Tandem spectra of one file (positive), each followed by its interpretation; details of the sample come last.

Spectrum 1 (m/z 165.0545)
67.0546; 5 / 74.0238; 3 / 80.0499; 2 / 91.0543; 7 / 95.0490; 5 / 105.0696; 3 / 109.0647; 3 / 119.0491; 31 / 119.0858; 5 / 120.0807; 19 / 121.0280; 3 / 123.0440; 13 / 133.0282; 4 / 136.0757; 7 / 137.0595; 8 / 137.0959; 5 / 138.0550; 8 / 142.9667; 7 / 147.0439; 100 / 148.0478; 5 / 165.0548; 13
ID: Formula only (level 4): ion C9H9O3+; adduct uncertain. Retention time: 1.2 min.
Peak formulas, by exact mass: 67.0546 C5H7+ (loss of C4H2O3) | 91.0543 C7H7+ (loss of C2H2O3) | 95.0490 C6H7O+ (loss of C3H2O2) | 119.0491 C8H7O+ (loss of CH2O2) | 123.0440 C7H7O2+ (loss of C2H2O) | 133.0282 C8H5O2+ (loss of CH4O) | 137.0595 C8H9O2+ (loss of CO) | 147.0439 C9H7O2+ (loss of H2O) | 165.0548 C9H9O3+ precursor

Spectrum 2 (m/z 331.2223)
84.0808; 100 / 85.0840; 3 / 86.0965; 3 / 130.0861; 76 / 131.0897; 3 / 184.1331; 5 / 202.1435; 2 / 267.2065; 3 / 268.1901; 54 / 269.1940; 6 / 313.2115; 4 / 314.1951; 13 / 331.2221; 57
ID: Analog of Lys-C8:0 (CCCCCCCC(=O)NC(CCCCN)C(=O)O); mass difference +58.0055, +C2H2O2. Ion C16H31N2O5+, neutral C16H30N2O5. The link is tentative. Retention time: 1.3 min.
Peak formulas, by exact mass: 84.0808 C5H10N+ | 86.0965 C5H12N+ | 130.0861 C6H12NO2+ | 184.1331 C10H18NO2+ | 202.1435 C10H20NO3+ | 268.1901 C15H26NO3+ (loss of CH5NO2) | 313.2115 C16H29N2O4+ (loss of H2O) | 314.1951 C16H28NO5+ (loss of NH3) | 331.2221 C16H31N2O5+ precursor

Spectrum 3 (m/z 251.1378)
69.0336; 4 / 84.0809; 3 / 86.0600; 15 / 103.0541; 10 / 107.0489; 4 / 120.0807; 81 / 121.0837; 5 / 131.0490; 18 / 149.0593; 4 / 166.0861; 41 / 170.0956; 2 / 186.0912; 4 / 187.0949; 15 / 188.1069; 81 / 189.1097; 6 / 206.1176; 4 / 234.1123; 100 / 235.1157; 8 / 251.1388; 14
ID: C13H19N2O3+; most likely C13H18N2O3 as [M+H]+. No structure assigned. (p = 0.94). Retention time: 1.4 min.
Peak formulas, by exact mass: 86.0600 C4H8NO+ | 103.0541 C8H7+ | 107.0489 C7H7O+ | 120.0807 C8H10N+ | 131.0490 C9H7O+ | 166.0861 C9H12NO2+ (loss of C4H7NO) | 186.0912 C12H12NO+ (loss of CH7NO2) | 188.1069 C12H14NO+ (loss of CH5NO2) | 234.1123 C13H16NO3+ (loss of NH3) | 251.1388 C13H19N2O3+ precursor
Candidates for C13H18N2O3 [M+H]+, with the chance of each: 2-(4-aminobutanoylamino)-3-phenylpropanoic acid, NCCCC(=O)NC(Cc1ccccc1)C(=O)O (in silico), p=21% | none of these, p=79%

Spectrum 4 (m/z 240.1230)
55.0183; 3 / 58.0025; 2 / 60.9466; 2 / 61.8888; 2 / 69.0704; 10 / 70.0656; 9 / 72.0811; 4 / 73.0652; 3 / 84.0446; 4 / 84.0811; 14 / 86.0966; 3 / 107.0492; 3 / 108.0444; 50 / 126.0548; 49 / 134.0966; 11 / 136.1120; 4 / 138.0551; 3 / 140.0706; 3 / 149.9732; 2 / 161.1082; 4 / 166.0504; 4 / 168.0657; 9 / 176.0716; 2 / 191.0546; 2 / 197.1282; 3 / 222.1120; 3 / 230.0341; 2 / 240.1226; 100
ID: C12H18NO4+; most likely C12H17NO4 as [M+H]+. No structure assigned. (p = 0.81). Retention time: 1.3 min.
Peak formulas, by exact mass: 55.0183 C3H3O+ | 69.0704 C5H9+ | 70.0656 C4H8N+ | 72.0811 C4H10N+ | 73.0652 C4H9O+ | 84.0446 C4H6NO+ | 84.0811 C5H10N+ | 86.0966 C5H12N+ | 107.0492 C7H7O+ | 108.0444 C6H6NO+ | 126.0548 C6H8NO2+ | 134.0966 C9H12N+ | 136.1120 C9H14N+ | 138.0551 C7H8NO2+ | 140.0706 C7H10NO2+ | 166.0504 C8H8NO3+ (loss of C4H10O) | 168.0657 C8H10NO3+ (loss of C4H8O) | 222.1120 C12H16NO3+ (loss of H2O) | 240.1226 C12H18NO4+ precursor

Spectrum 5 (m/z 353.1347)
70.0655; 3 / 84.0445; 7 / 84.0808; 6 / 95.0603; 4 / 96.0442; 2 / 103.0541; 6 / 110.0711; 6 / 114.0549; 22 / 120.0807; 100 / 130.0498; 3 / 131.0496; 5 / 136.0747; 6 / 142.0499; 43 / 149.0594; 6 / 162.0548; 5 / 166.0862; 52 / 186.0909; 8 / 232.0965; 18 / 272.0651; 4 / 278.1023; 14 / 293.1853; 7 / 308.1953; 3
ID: C16H21N2O7+; most likely C16H20N2O7 as [M+H]+. No structure assigned. Likely class: Carboxylic acids and derivatives. (p = 0.98). Retention time: 1.4 min.
Peak formulas, by exact mass: 84.0445 C4H6NO+ | 84.0808 C5H10N+ | 103.0541 C8H7+ | 114.0549 C5H8NO2+ | 120.0807 C8H10N+ | 131.0496 C9H7O+ | 136.0747 C8H10NO+ | 142.0499 C6H8NO3+ | 149.0594 C9H9O2+ | 162.0548 C9H8NO2+ | 166.0862 C9H12NO2+ | 186.0909 C12H12NO+ | 232.0965 C13H14NO3+ | 278.1023 C14H16NO5+ (loss of C2H5NO2)
Candidates for C16H20N2O7 [M+H]+, with the chance of each: O=C(O)CNC(CCC(=O)NC(Cc1ccccc1)C(=O)O)C(=O)O (in silico), p=13% | O=C(O)CNC(=O)CCC(NC(Cc1ccccc1)C(=O)O)C(=O)O (in silico), p=5% | none of these, p=82%

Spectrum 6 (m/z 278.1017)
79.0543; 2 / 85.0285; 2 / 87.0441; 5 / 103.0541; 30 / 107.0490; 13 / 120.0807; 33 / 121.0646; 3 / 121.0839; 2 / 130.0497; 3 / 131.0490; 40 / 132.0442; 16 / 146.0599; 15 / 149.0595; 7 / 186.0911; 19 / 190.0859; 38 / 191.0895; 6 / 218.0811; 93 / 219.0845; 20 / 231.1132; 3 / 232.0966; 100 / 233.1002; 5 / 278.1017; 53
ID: Ion formula C14H16NO5+; adduct and structure open. (p = 1.00). Retention time: 1.4 min.
Peak formulas, by exact mass: 87.0441 C4H7O2+ | 103.0541 C8H7+ | 107.0490 C7H7O+ | 120.0807 C8H10N+ | 131.0490 C9H7O+ | 132.0442 C8H6NO+ | 146.0599 C9H8NO+ | 149.0595 C9H9O2+ | 186.0911 C12H12NO+ (loss of C2H4O4) | 190.0859 C11H12NO2+ (loss of C3H4O3) | 218.0811 C12H12NO3+ (loss of C2H4O2) | 232.0966 C13H14NO3+ (loss of CH2O2) | 278.1017 C14H16NO5+ precursor

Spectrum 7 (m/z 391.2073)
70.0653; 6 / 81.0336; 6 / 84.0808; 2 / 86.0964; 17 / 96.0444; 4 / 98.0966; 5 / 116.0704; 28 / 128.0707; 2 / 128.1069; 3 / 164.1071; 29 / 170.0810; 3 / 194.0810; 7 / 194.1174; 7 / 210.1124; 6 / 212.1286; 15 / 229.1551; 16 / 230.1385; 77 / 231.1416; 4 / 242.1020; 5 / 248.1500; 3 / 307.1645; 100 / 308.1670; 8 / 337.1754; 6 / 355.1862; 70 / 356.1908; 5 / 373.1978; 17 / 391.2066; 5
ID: C17H31N2O8+; most likely C17H30N2O8 as [M+H]+. No structure assigned. Likely class: Carboxylic acids and derivatives. (p = 0.99). Retention time: 1.3 min.
Peak formulas, by exact mass: 70.0653 C4H8N+ | 81.0336 C5H5O+ | 86.0964 C5H12N+ | 96.0444 C5H6NO+ | 98.0966 C6H12N+ | 116.0704 C5H10NO2+ | 164.1071 C10H14NO+ | 194.0810 C10H12NO3+ | 194.1174 C11H16NO2+ | 210.1124 C11H16NO3+ | 212.1286 C11H18NO3+ | 229.1551 C11H21N2O3+ | 230.1385 C11H20NO4+ | 242.1020 C11H16NO5+ | 307.1645 C16H23N2O4+ (loss of CH8O4) | 337.1754 C17H25N2O5+ (loss of 3 H2O) | 355.1862 C17H27N2O6+ (loss of 2 H2O) | 373.1978 C17H29N2O7+ (loss of H2O) | 391.2066 C17H31N2O8+ precursor
Candidates for C17H30N2O8 [M+H]+, with the chance of each: CC(C)CC(NCC(=O)C(O)C(O)C(O)CO)C(=O)N1CCCC1C(=O)O (in silico), p=15% | none of these, p=85%

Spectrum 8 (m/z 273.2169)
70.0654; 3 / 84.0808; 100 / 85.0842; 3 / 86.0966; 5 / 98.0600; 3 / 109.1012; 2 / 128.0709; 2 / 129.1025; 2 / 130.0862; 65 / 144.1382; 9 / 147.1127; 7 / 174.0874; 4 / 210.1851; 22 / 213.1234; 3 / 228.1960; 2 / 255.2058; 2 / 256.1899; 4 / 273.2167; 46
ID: C14H29N2O3+; most likely C14H28N2O3 as [M+H]+. No structure assigned. (p = 0.99). Retention time: 1.4 min.
Peak formulas, by exact mass: 84.0808 C5H10N+ | 86.0966 C5H12N+ | 130.0862 C6H12NO2+ | 144.1382 C8H18NO+ | 147.1127 C6H15N2O2+ | 210.1851 C13H24NO+ (loss of CH5NO2) | 256.1899 C14H26NO3+ (loss of NH3) | 273.2167 C14H29N2O3+ precursor
Candidates for C14H28N2O3 [M+H]+, with the chance of each: Lys-C8:0, CCCCCCCC(=O)NC(CCCCN)C(=O)O, p=30% | N(6)-(Octanoyl)lysine, CCCCCCCC(=O)NCCCCC(N)C(=O)O, p=11% | none of these, p=59%

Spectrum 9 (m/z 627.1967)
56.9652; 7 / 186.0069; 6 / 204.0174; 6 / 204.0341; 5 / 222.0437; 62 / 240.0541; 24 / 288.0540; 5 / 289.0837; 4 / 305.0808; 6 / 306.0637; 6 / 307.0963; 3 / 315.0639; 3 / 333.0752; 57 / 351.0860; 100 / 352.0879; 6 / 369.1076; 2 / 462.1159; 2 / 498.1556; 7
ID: Formula C32H32F2N2O7S ([M+H]+), rings plus double bonds: 17. No structure assigned. Retention time: 1.4 min.
Peak formulas, by exact mass: 186.0069 C3H8NO6S+ | 204.0174 C3H10NO7S+ | 204.0341 C4H11FNO5S+ | 222.0437 C7H12NO5S+ | 240.0541 C7H14NO6S+ | 306.0637 C11H16NO7S+

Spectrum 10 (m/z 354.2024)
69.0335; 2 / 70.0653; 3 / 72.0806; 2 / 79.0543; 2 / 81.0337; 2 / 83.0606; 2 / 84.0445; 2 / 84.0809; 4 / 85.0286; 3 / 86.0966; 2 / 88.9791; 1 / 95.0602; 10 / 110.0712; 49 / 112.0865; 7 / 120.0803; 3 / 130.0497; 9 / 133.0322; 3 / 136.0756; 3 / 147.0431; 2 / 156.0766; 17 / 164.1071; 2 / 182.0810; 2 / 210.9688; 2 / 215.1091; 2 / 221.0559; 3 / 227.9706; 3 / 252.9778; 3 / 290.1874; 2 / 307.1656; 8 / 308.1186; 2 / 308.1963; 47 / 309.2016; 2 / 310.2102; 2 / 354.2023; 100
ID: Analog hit: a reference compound | CCCCCCCCC(=O)NC(Cc1c[nH]cn1)C(=O)O | [M+H]+ | delta +58.0055 | +C2H2O2. Likely C17H27N3O5, observed as [M+H]+. The link is tentative. Retention time: 1.3 min.
Peak formulas, by exact mass: 70.0653 C4H8N+ | 72.0806 C4H10N+ | 83.0606 C4H7N2+ | 84.0445 C4H6NO+ | 84.0809 C5H10N+ | 86.0966 C5H12N+ | 95.0602 C5H7N2+ | 110.0712 C5H8N3+ | 112.0865 C5H10N3+ | 120.0803 C8H10N+ | 136.0756 C8H10NO+ | 156.0766 C6H10N3O2+ | 308.1963 C16H26N3O3+ (loss of CH2O2) | 354.2023 C17H28N3O5+ precursor

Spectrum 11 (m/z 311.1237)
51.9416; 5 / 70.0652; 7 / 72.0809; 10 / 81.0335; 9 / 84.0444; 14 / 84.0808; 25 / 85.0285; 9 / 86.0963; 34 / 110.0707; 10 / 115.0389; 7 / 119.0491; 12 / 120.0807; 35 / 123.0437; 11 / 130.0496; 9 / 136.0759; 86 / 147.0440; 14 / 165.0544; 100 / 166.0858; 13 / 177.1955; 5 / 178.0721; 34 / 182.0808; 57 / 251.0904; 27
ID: [M+H]+ of C14H18N2O6. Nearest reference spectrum Glutamyltyrosine, NC(CCC(O)=NC(Cc1ccc(O)cc1)C(=O)O)C(=O)O; the fit is partial, so an isomer is as likely. Retention time: 1.2 min.
Peak formulas, by exact mass: 84.0444 C4H6NO+ | 119.0491 C8H7O+ | 123.0437 C7H7O2+ | 130.0496 C5H8NO3+ | 136.0759 C8H10NO+ | 147.0440 C9H7O2+ | 165.0544 C9H9O3+ | 182.0808 C9H12NO3+

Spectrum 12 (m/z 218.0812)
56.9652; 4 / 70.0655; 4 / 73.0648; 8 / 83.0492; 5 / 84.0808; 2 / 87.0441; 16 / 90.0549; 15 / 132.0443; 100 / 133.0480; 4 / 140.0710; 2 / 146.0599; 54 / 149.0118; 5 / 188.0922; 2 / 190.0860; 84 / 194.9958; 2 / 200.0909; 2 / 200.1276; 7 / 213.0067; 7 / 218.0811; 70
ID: Best formula C12H11NO3 as [M+H]+; not identified further. Retention time: 1.3 min.
Peak formulas, by exact mass: 83.0492 C5H7O+ | 87.0441 C4H7O2+ | 132.0443 C8H6NO+ (loss of C4H6O2) | 146.0599 C9H8NO+ (loss of C3H4O2) | 190.0860 C11H12NO2+ (loss of CO) | 218.0811 C12H12NO3+ precursor

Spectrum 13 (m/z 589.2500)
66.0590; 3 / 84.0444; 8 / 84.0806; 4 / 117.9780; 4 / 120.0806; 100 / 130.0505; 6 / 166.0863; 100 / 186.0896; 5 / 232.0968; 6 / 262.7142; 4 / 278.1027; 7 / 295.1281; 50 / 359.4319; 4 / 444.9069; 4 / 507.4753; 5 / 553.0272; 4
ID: Ion formula C28H37N4O10+; adduct and structure open. (p = 1.00). Retention time: 1.4 min.
Peak formulas, by exact mass: 84.0444 C4H6NO+ | 84.0806 C5H10N+ | 117.9780 C2NO5+ | 120.0806 C8H10N+ | 130.0505 C5H8NO3+ | 166.0863 C9H12NO2+ | 232.0968 C13H14NO3+ | 278.1027 C14H16NO5+ | 295.1281 C14H19N2O5+
Candidates for C14H18N2O5 [2M+H]+, with the chance of each: Glutamylphenylalanine, NC(CCC(=O)NC(Cc1ccccc1)C(=O)O)C(=O)O, p=30% | none of these, p=70%

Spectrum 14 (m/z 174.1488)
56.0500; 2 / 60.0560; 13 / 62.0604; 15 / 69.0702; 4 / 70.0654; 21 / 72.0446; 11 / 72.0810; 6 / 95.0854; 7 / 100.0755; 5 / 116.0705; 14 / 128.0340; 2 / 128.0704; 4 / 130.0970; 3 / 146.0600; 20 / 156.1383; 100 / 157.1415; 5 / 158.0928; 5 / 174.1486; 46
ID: C9H20NO2+; most likely C9H19NO2 as [M+H]+. No structure assigned. (p = 0.81). Retention time: 1.3 min.
Peak formulas, by exact mass: 62.0604 C2H8NO+ | 70.0654 C4H8N+ | 72.0446 C3H6NO+ | 72.0810 C4H10N+ | 95.0854 C7H11+ (loss of C2H9NO2) | 100.0755 C5H10NO+ (loss of C4H10O) | 116.0705 C5H10NO2+ (loss of C4H10) | 156.1383 C9H18NO+ (loss of H2O) | 174.1486 C9H20NO2+ precursor

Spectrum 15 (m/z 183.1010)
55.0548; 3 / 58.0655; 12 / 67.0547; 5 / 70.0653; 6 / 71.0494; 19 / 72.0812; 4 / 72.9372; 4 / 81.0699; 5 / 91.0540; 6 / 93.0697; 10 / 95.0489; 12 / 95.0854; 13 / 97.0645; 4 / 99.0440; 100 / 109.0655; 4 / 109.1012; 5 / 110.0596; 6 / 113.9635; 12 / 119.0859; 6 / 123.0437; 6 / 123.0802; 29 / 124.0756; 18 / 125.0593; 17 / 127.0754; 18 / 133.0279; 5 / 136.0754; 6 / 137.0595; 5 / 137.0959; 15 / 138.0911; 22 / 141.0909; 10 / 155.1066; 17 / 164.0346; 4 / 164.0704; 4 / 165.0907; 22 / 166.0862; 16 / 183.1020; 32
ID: Ion formula C10H15O3+; adduct and structure open. (p = 1.00). Retention time: 1.5 min.
Peak formulas, by exact mass: 67.0547 C5H7+ | 71.0494 C4H7O+ | 81.0699 C6H9+ | 91.0540 C7H7+ (loss of C3H8O3) | 93.0697 C7H9+ (loss of C3H6O3) | 95.0489 C6H7O+ (loss of C4H8O2) | 95.0854 C7H11+ (loss of C3H4O3) | 99.0440 C5H7O2+ (loss of C5H8O) | 109.0655 C7H9O+ (loss of C3H6O2) | 109.1012 C8H13+ (loss of C2H2O3) | 119.0859 C9H11+ (loss of CH2O2 + H2O) | 123.0437 C7H7O2+ (loss of C3H8O) | 123.0802 C8H11O+ (loss of C2H4O2) | 125.0593 C7H9O2+ (loss of C3H6O) | 127.0754 C7H11O2+ (loss of C3H4O) | 137.0595 C8H9O2+ (loss of C2H6O) | 137.0959 C9H13O+ (loss of CH2O2) | 141.0909 C8H13O2+ (loss of C2H2O) | 155.1066 C9H15O2+ (loss of CO) | 165.0907 C10H13O2+ (loss of H2O) | 183.1020 C10H15O3+ precursor

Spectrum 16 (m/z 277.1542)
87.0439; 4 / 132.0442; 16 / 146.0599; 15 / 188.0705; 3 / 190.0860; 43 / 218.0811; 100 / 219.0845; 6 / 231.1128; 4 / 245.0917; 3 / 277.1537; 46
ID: C15H21N2O3+; most likely C15H21N2O3 as [M]+. No structure assigned. (p = 0.70). Retention time: 1.2 min.
Peak formulas, by exact mass: 132.0442 C8H6NO+ | 146.0599 C9H8NO+ | 190.0860 C11H12NO2+ (loss of C4H9NO) | 218.0811 C12H12NO3+ (loss of C3H9N) | 277.1537 C15H21N2O3+ precursor
Candidates for C15H21N2O3 [M]+, with the chance of each: C[N+](C)(C)CCOC(=O)CC1C(=O)Nc2ccccc21 (in silico), p=13% | none of these, p=87%

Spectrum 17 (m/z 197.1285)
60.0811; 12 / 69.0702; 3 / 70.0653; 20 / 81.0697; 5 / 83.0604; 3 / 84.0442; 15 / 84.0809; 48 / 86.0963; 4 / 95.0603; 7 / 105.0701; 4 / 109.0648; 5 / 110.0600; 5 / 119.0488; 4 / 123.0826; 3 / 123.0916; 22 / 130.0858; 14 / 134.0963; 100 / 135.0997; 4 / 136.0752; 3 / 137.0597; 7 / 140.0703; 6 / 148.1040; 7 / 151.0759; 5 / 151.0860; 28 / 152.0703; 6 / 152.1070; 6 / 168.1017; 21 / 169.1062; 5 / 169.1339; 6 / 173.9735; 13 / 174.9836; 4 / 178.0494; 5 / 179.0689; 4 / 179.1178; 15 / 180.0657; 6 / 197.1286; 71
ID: Ion formula C10H17N2O2+; adduct and structure open. (p = 0.98). Retention time: 1.3 min.
Peak formulas, by exact mass: 60.0811 C3H10N+ | 70.0653 C4H8N+ | 81.0697 C6H9+ | 84.0442 C4H6NO+ | 84.0809 C5H10N+ | 86.0963 C5H12N+ | 95.0603 C5H7N2+ | 109.0648 C7H9O+ (loss of C3H8N2O) | 110.0600 C6H8NO+ (loss of C4H9NO) | 123.0916 C7H11N2+ (loss of C3H6O2) | 130.0858 C6H12NO2+ (loss of C4H5N) | 134.0963 C9H12N+ (loss of CH5NO2) | 137.0597 C8H9O2+ (loss of C2H8N2) | 140.0703 C7H10NO2+ (loss of C3H7N) | 151.0759 C9H11O2+ (loss of CH6N2) | 151.0860 C8H11N2O+ (loss of C2H6O) | 152.0703 C8H10NO2+ (loss of C2H7N) | 152.1070 C9H14NO+ (loss of CH3NO) | 168.1017 C9H14NO2+ (loss of CH3N) | 169.1339 C9H17N2O+ (loss of CO) | 179.1178 C10H15N2O+ (loss of H2O) | 197.1286 C10H17N2O2+ precursor

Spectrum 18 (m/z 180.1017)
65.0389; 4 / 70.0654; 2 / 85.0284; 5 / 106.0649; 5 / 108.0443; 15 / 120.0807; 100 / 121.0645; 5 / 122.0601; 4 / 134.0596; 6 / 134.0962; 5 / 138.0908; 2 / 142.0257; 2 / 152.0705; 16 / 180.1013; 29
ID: Ion formula C10H14NO2+; adduct and structure open. (p = 1.00). Retention time: 1.4 min.
Peak formulas, by exact mass: 85.0284 C4H5O2+ (loss of C6H9N) | 106.0649 C7H8N+ (loss of C3H6O2) | 108.0443 C6H6NO+ (loss of C4H8O) | 120.0807 C8H10N+ (loss of C2H4O2) | 121.0645 C8H9O+ (loss of C2H5NO) | 134.0596 C8H8NO+ (loss of C2H6O) | 134.0962 C9H12N+ (loss of CH2O2) | 152.0705 C8H10NO2+ (loss of C2H4) | 180.1013 C10H14NO2+ precursor

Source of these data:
Source given for the study: C57BL/6N
Mass spectrometer: Q Exactive
Run details: time: surgery; latitude and longitude as deposited: 42.06 N, 87.67 W; method: C18 reverse phase, positive mode, Q Exactive; material: control food; extract: methanol-water (1:1)
Data set: ONR Primary - Stool
